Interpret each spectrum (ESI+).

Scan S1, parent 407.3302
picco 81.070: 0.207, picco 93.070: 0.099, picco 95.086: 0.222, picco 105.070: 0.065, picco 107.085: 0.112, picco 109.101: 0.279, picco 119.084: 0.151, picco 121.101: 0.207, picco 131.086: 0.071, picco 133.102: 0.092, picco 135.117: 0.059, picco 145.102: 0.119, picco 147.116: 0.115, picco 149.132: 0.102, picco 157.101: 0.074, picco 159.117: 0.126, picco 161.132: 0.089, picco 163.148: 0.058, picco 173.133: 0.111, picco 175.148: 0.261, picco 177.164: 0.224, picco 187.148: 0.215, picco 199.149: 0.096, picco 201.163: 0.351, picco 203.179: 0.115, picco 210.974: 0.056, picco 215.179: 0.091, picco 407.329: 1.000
The ion is C29H43O+. Elutes at 6.8 min.
Fragment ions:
407.329 = C29H43O+ (precursor)
215.179 = C16H23+
203.179 = C15H23+
201.163 = C15H21+
187.148 = C14H19+
177.164 = C13H21+
175.148 = C13H19+
173.133 = C13H17+
163.148 = C12H19+
161.132 = C12H17+
159.117 = C12H15+
157.101 = C12H13+
149.132 = C11H17+
147.116 = C11H15+
145.102 = C11H13+
135.117 = C10H15+
133.102 = C10H13+
131.086 = C10H11+
121.101 = C9H13+
119.084 = C9H11+
109.101 = C8H13+
107.085 = C8H11+
105.070 = C8H9+
95.086 = C7H11+
93.070 = C7H9+
81.070 = C6H9+

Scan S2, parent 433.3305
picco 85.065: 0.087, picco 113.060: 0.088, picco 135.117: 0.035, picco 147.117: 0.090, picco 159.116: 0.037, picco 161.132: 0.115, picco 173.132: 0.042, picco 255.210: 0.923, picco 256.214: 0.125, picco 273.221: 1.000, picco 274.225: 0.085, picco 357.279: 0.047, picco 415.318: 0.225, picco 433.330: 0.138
The ion is C27H45O4+. Elutes at 6.8 min.
Fragment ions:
433.330 = C27H45O4+ (precursor)
357.279 = C24H37O2+ (C3H8O2 lost)
273.221 = C19H29O+
255.210 = C19H27+
173.132 = C13H17+
161.132 = C12H17+
147.117 = C11H15+
113.060 = C6H9O2+
85.065 = C5H9O+

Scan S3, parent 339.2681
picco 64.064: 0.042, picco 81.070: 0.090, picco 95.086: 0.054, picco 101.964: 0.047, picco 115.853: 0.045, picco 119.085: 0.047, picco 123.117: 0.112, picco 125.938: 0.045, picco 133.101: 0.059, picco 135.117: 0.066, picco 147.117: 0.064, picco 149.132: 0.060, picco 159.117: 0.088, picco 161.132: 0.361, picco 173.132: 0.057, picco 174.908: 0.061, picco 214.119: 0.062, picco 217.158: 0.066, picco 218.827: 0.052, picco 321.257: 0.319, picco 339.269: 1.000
The ion is C24H35O+. Elutes at 6.9 min.
Fragment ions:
339.269 = C24H35O+ (precursor)
321.257 = C24H33+ (H2O lost)
217.158 = C15H21O+
173.132 = C13H17+
161.132 = C12H17+
159.117 = C12H15+
149.132 = C11H17+
147.117 = C11H15+
135.117 = C10H15+
133.101 = C10H13+
123.117 = C9H15+
119.085 = C9H11+
95.086 = C7H11+
81.070 = C6H9+

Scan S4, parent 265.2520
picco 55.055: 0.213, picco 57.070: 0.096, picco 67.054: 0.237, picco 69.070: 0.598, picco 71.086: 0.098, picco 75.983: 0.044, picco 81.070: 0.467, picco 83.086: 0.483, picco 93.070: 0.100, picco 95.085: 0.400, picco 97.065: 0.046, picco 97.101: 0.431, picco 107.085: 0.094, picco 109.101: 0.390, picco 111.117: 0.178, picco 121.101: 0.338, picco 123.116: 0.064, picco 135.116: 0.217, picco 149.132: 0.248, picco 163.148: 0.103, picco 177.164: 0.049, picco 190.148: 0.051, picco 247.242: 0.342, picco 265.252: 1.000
FA 18:1, C18H34O2, [M+H-H2O]+ (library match). Double-bond position and branching are not determined. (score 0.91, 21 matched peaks). Elutes at 6.9 min.
Fragment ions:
265.252 = C18H33O+ (precursor)
247.242 = C18H31+ (H2O lost)
177.164 = C13H21+ (C5H12O lost)
163.148 = C12H19+
149.132 = C11H17+
135.116 = C10H15+
123.116 = C9H15+
121.101 = C9H13+
111.117 = C8H15+
109.101 = C8H13+
107.085 = C8H11+
97.101 = C7H13+
97.065 = C6H9O+
95.085 = C7H11+
93.070 = C7H9+
83.086 = C6H11+
81.070 = C6H9+
71.086 = C5H11+
69.070 = C5H9+
67.054 = C5H7+
57.070 = C4H9+
55.055 = C4H7+

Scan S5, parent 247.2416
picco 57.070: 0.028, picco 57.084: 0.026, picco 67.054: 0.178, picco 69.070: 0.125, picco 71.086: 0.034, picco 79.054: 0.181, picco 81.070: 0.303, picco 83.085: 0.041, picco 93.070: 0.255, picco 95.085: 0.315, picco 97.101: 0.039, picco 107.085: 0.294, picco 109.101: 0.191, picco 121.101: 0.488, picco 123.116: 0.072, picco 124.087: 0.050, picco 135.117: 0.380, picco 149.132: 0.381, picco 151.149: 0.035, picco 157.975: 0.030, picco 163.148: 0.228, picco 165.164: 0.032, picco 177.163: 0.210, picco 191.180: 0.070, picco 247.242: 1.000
The ion is C18H31+. Elutes at 6.9 min.
Fragment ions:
247.242 = C18H31+ (precursor)
191.180 = C14H23+ (C4H8 lost)
177.163 = C13H21+ (C5H10 lost)
165.164 = C12H21+ (C6H10 lost)
163.148 = C12H19+ (C6H12 lost)
149.132 = C11H17+ (C7H14 lost)
135.117 = C10H15+
123.116 = C9H15+
121.101 = C9H13+
109.101 = C8H13+
107.085 = C8H11+
97.101 = C7H13+
95.085 = C7H11+
93.070 = C7H9+
83.085 = C6H11+
81.070 = C6H9+
79.054 = C6H7+
71.086 = C5H11+
69.070 = C5H9+
67.054 = C5H7+
57.070 = C4H9+

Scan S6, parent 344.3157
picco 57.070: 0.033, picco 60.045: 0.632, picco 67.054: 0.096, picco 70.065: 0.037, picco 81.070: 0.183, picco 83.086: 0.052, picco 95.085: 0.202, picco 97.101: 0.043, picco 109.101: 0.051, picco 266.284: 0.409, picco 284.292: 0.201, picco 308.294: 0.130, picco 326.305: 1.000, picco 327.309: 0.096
[M+H]+ of Cer 20:0;O2, C20H41NO3. Elutes at 7.0 min.
Fragment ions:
326.305 = C20H40NO2+ (H2O lost)
308.294 = C20H38NO+ (2 H2O lost)
266.284 = C18H36N+ (C2H6O3 lost)
109.101 = C8H13+
97.101 = C7H13+
95.085 = C7H11+
83.086 = C6H11+
81.070 = C6H9+
67.054 = C5H7+
60.045 = C2H6NO+

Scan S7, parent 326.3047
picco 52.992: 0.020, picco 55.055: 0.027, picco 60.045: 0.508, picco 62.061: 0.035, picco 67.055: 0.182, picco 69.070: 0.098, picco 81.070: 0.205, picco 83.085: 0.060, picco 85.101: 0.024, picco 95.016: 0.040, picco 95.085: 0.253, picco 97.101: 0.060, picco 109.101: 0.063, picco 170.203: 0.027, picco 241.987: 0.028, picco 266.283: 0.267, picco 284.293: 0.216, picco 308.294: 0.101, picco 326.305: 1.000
The ion is C20H40NO2+. Elutes at 7.0 min.
Fragment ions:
326.305 = C20H40NO2+ (precursor)
308.294 = C20H38NO+ (H2O lost)
266.283 = C18H36N+ (C2H4O2 lost)
109.101 = C8H13+
97.101 = C7H13+
95.085 = C7H11+
85.101 = C6H13+
83.085 = C6H11+
81.070 = C6H9+
69.070 = C5H9+
67.055 = C5H7+
62.061 = C2H8NO+
60.045 = C2H6NO+
55.055 = C4H7+

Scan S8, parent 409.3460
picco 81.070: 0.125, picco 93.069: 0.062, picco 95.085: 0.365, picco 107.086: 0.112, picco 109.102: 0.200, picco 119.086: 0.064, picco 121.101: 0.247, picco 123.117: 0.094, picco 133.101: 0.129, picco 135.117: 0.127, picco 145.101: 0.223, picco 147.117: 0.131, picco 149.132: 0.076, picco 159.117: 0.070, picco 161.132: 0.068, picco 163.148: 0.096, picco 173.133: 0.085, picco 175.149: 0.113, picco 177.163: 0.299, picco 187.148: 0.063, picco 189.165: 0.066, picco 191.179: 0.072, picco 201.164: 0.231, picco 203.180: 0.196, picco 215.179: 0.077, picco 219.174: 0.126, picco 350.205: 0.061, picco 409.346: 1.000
The ion is C29H45O+. Elutes at 7.0 min.
Fragment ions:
409.346 = C29H45O+ (precursor)
219.174 = C15H23O+
215.179 = C16H23+
203.180 = C15H23+
201.164 = C15H21+
191.179 = C14H23+
189.165 = C14H21+
187.148 = C14H19+
177.163 = C13H21+
175.149 = C13H19+
173.133 = C13H17+
163.148 = C12H19+
161.132 = C12H17+
159.117 = C12H15+
149.132 = C11H17+
147.117 = C11H15+
145.101 = C11H13+
135.117 = C10H15+
133.101 = C10H13+
123.117 = C9H15+
121.101 = C9H13+
119.086 = C9H11+
109.102 = C8H13+
107.086 = C8H11+
95.085 = C7H11+
93.069 = C7H9+
81.070 = C6H9+

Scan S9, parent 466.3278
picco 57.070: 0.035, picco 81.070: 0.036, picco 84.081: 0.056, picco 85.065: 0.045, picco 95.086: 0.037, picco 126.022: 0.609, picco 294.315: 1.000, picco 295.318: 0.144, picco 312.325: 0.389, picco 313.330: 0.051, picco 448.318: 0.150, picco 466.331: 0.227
C23H49NO6P+; most likely C23H48NO6P as [M+H]+. No structure assigned. Elutes at 7.0 min.
Fragment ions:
466.331 = C23H49NO6P+ (precursor)
448.318 = C23H47NO5P+ (H2O lost)
312.325 = C20H42NO+
294.315 = C20H40N+
85.065 = C5H9O+
84.081 = C5H10N+
Structure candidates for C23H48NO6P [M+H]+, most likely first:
CCCCCCCCC=CCCCCCCCCNCCOP(=O)(O)OCC(O)CO (in silico), p=0.15
not listed, p=0.85

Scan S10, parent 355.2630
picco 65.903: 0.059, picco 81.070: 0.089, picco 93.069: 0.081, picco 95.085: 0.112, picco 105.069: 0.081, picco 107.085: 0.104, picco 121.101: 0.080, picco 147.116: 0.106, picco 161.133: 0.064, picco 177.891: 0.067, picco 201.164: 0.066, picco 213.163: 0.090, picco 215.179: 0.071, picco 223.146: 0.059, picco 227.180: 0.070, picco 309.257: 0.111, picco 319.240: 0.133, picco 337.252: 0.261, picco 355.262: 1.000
The ion is C24H35O2+. Elutes at 7.1 min.
Fragment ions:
355.262 = C24H35O2+ (precursor)
337.252 = C24H33O+ (H2O lost)
309.257 = C23H33+ (CH2O2 lost)
227.180 = C17H23+
215.179 = C16H23+
213.163 = C16H21+
201.164 = C15H21+
161.133 = C12H17+
147.116 = C11H15+
121.101 = C9H13+
107.085 = C8H11+
105.069 = C8H9+
95.085 = C7H11+
93.069 = C7H9+
81.070 = C6H9+
Structure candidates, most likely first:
12-Ketolithocholic acid, CC(CCC(=O)O)C1CCC2C3CCC4CC(O)CCC4(C)C3CC(=O)C12C as [M+H-2H2O]+, p=0.38
CC(C=CC(=O)O)C1CCC2C3CCC4CCCCC4(C)C3CC(=O)C12C as [M+H-H2O]+, p=0.06
not listed, p=0.56

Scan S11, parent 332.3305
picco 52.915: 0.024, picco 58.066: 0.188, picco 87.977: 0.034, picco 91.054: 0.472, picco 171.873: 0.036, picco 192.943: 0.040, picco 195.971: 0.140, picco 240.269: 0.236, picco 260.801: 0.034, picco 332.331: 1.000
Benzyl-dimethyl-tetradecylammonium, CCCCCCCCCCCCCC[N+](C)(C)Cc1ccccc1 or a close isomer (C23H42N, [M]+). Class: Benzene and substituted derivatives. Elutes at 7.2 min.
Fragment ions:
332.331 = C23H42N+ (precursor)
240.269 = C16H34N+ (C7H8 lost)
91.054 = C7H7+
58.066 = C3H8N+
Structure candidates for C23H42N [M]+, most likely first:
Benzyl-dimethyl-tetradecylammonium, CCCCCCCCCCCCCC[N+](C)(C)Cc1ccccc1, p=0.96
not listed, p=0.04

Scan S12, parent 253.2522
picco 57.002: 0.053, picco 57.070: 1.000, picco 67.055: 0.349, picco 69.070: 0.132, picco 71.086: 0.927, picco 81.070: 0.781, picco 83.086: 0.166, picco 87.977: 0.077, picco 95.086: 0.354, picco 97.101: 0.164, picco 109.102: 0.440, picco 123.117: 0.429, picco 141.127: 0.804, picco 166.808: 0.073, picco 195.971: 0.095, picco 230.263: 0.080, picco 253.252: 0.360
The ion is C17H33O+. Class: Fatty Acyls. Elutes at 7.2 min.
Fragment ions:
253.252 = C17H33O+ (precursor)
141.127 = C9H17O+
123.117 = C9H15+
109.102 = C8H13+
97.101 = C7H13+
95.086 = C7H11+
83.086 = C6H11+
81.070 = C6H9+
71.086 = C5H11+
69.070 = C5H9+
67.055 = C5H7+
57.070 = C4H9+

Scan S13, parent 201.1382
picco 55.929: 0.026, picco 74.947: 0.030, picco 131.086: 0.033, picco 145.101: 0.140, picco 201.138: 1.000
C13H17N2+; most likely C13H16N2 as [M+H]+. No structure assigned. Elutes at 7.2 min.
Fragment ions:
201.138 = C13H17N2+ (precursor)
145.101 = C11H13+ (C2H4N2 lost)
131.086 = C10H11+ (C3H6N2 lost)
Structure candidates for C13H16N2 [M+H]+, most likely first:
tetrahydrozoline, c1ccc2c(c1)CCCC2C1=NCCN1, p=0.34
2-methyl-2-(2,4,6-trimethylphenyl)imidazole, Cc1cc(C)c(C2(C)N=CC=N2)c(C)c1, p=0.05
N-(methylideneamino)-3,4,5,6-tetrahydro-2H-heptalen-1-imine, C=NN=C1CCCCC2=C1C=CC=CC2, p=0.03
not listed, p=0.58

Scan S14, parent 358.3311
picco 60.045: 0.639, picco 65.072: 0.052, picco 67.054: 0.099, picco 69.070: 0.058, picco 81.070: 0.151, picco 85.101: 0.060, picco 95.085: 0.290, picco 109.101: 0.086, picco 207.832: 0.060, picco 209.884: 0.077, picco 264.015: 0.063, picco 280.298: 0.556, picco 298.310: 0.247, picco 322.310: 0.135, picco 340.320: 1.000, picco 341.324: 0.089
[M+H]+ of Cer 21:0;O2, C21H43NO3. Elutes at 7.3 min.
Fragment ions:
340.320 = C21H42NO2+ (H2O lost)
322.310 = C21H40NO+ (2 H2O lost)
298.310 = C19H40NO+ (C2H4O2 lost)
109.101 = C8H13+
95.085 = C7H11+
85.101 = C6H13+
81.070 = C6H9+
69.070 = C5H9+
67.054 = C5H7+
60.045 = C2H6NO+

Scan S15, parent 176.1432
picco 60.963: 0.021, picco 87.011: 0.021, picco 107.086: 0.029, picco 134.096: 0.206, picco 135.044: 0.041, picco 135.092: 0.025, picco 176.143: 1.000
The ion is C12H18N+. Elutes at 7.4 min.
Fragment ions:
176.143 = C12H18N+ (precursor)
134.096 = C9H12N+ (C3H6 lost)
107.086 = C8H11+ (C4H7N lost)

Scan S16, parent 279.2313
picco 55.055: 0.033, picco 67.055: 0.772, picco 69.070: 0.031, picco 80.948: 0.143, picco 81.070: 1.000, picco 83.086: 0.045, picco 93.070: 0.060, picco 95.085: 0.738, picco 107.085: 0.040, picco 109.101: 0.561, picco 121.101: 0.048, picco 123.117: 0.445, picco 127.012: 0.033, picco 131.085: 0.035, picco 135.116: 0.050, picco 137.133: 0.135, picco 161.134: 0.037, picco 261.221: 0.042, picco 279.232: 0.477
The ion is C18H31O2+. Class: Fatty Acyls. Elutes at 7.5 min.
Fragment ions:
279.232 = C18H31O2+ (precursor)
261.221 = C18H29O+ (H2O lost)
137.133 = C10H17+
135.116 = C10H15+
123.117 = C9H15+
121.101 = C9H13+
109.101 = C8H13+
107.085 = C8H11+
95.085 = C7H11+
93.070 = C7H9+
83.086 = C6H11+
81.070 = C6H9+
67.055 = C5H7+

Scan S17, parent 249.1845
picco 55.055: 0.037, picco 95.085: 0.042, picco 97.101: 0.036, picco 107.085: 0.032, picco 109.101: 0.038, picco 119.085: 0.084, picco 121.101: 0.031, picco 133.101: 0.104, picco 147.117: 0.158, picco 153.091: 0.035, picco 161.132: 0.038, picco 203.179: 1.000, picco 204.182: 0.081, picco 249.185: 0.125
C16H25O2+; most likely C16H24O2 as [M+H]+. No structure assigned. Elutes at 7.5 min.
Fragment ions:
249.185 = C16H25O2+ (precursor)
203.179 = C15H23+ (CH2O2 lost)
147.117 = C11H15+
133.101 = C10H13+
119.085 = C9H11+
95.085 = C7H11+

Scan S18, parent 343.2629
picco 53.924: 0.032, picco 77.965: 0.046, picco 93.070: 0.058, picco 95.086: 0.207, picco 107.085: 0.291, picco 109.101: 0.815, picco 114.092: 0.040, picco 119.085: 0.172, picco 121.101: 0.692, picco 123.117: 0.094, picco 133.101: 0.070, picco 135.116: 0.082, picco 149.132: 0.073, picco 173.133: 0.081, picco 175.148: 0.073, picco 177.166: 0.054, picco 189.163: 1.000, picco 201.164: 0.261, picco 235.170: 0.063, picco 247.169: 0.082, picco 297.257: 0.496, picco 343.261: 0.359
The ion is C23H35O2+. Elutes at 7.5 min.
Fragment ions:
343.261 = C23H35O2+ (precursor)
297.257 = C22H33+ (CH2O2 lost)
247.169 = C16H23O2+ (C7H12 lost)
235.170 = C15H23O2+
201.164 = C15H21+
189.163 = C14H21+
175.148 = C13H19+
173.133 = C13H17+
149.132 = C11H17+
135.116 = C10H15+
133.101 = C10H13+
123.117 = C9H15+
121.101 = C9H13+
119.085 = C9H11+
109.101 = C8H13+
107.085 = C8H11+
95.086 = C7H11+
93.070 = C7H9+

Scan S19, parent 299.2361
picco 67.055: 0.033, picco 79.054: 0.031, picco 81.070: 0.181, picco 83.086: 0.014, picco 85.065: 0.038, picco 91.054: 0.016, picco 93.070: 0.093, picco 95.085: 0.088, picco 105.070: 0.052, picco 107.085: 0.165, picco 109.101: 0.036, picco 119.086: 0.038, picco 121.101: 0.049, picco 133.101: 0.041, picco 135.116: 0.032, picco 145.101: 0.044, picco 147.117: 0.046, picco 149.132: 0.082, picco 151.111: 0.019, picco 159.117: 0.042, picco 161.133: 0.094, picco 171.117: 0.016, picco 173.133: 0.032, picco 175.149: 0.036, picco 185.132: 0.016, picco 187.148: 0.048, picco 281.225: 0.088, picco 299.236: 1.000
The ion is C21H31O+. Class: Steroids and steroid derivatives. Elutes at 7.5 min.
Fragment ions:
299.236 = C21H31O+ (precursor)
281.225 = C21H29+ (H2O lost)
187.148 = C14H19+
185.132 = C14H17+
175.149 = C13H19+
173.133 = C13H17+
171.117 = C13H15+
161.133 = C12H17+
159.117 = C12H15+
151.111 = C10H15O+
149.132 = C11H17+
147.117 = C11H15+
145.101 = C11H13+
135.116 = C10H15+
133.101 = C10H13+
121.101 = C9H13+
119.086 = C9H11+
109.101 = C8H13+
107.085 = C8H11+
105.070 = C8H9+
95.085 = C7H11+
93.070 = C7H9+
91.054 = C7H7+
85.065 = C5H9O+
83.086 = C6H11+
81.070 = C6H9+
79.054 = C6H7+
67.055 = C5H7+

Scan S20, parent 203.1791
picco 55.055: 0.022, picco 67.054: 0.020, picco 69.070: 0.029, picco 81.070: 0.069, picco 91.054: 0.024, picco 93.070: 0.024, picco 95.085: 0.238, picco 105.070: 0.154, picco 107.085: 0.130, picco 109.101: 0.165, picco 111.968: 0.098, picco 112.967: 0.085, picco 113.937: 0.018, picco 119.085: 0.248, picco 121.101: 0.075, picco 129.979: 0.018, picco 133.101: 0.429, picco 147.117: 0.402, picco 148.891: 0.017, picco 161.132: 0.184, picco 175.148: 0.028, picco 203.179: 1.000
The ion is C15H23+. Elutes at 7.7 min.
Fragment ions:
203.179 = C15H23+ (precursor)
175.148 = C13H19+ (C2H4 lost)
161.132 = C12H17+ (C3H6 lost)
147.117 = C11H15+ (C4H8 lost)
133.101 = C10H13+ (C5H10 lost)
121.101 = C9H13+ (C6H10 lost)
119.085 = C9H11+ (C6H12 lost)
109.101 = C8H13+ (C7H10 lost)
107.085 = C8H11+ (C7H12 lost)
105.070 = C8H9+ (C7H14 lost)
95.085 = C7H11+
93.070 = C7H9+
91.054 = C7H7+
81.070 = C6H9+
69.070 = C5H9+
67.054 = C5H7+
55.055 = C4H7+

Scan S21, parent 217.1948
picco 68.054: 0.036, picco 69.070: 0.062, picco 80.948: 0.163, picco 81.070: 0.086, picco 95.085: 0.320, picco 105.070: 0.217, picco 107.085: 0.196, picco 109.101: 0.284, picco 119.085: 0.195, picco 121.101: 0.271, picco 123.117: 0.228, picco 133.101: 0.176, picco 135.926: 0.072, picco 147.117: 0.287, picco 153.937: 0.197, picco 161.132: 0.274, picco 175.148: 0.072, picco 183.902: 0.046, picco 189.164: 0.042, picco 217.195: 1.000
The ion is C16H25+. Elutes at 7.7 min.
Fragment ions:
217.195 = C16H25+ (precursor)
189.164 = C14H21+ (C2H4 lost)
175.148 = C13H19+ (C3H6 lost)
161.132 = C12H17+ (C4H8 lost)
147.117 = C11H15+ (C5H10 lost)
133.101 = C10H13+ (C6H12 lost)
123.117 = C9H15+ (C7H10 lost)
121.101 = C9H13+ (C7H12 lost)
119.085 = C9H11+ (C7H14 lost)
109.101 = C8H13+
107.085 = C8H11+
105.070 = C8H9+
95.085 = C7H11+
81.070 = C6H9+
69.070 = C5H9+

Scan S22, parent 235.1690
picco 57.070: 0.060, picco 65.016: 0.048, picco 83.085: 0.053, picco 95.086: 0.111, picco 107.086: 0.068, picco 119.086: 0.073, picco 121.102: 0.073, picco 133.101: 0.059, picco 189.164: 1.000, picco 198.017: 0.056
The ion is C15H23O2+. Elutes at 7.7 min.
Fragment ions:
189.164 = C14H21+ (CH2O2 lost)
133.101 = C10H13+
121.102 = C9H13+
119.086 = C9H11+
107.086 = C8H11+
95.086 = C7H11+
83.085 = C6H11+
57.070 = C4H9+

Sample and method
Sample origin: Rattus
Instrument: Q Exactive
Preparation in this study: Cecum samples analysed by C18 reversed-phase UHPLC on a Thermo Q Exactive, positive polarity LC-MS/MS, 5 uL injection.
Material: cecum
Method: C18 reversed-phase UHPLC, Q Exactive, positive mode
Title: SEED - Rat Cecum
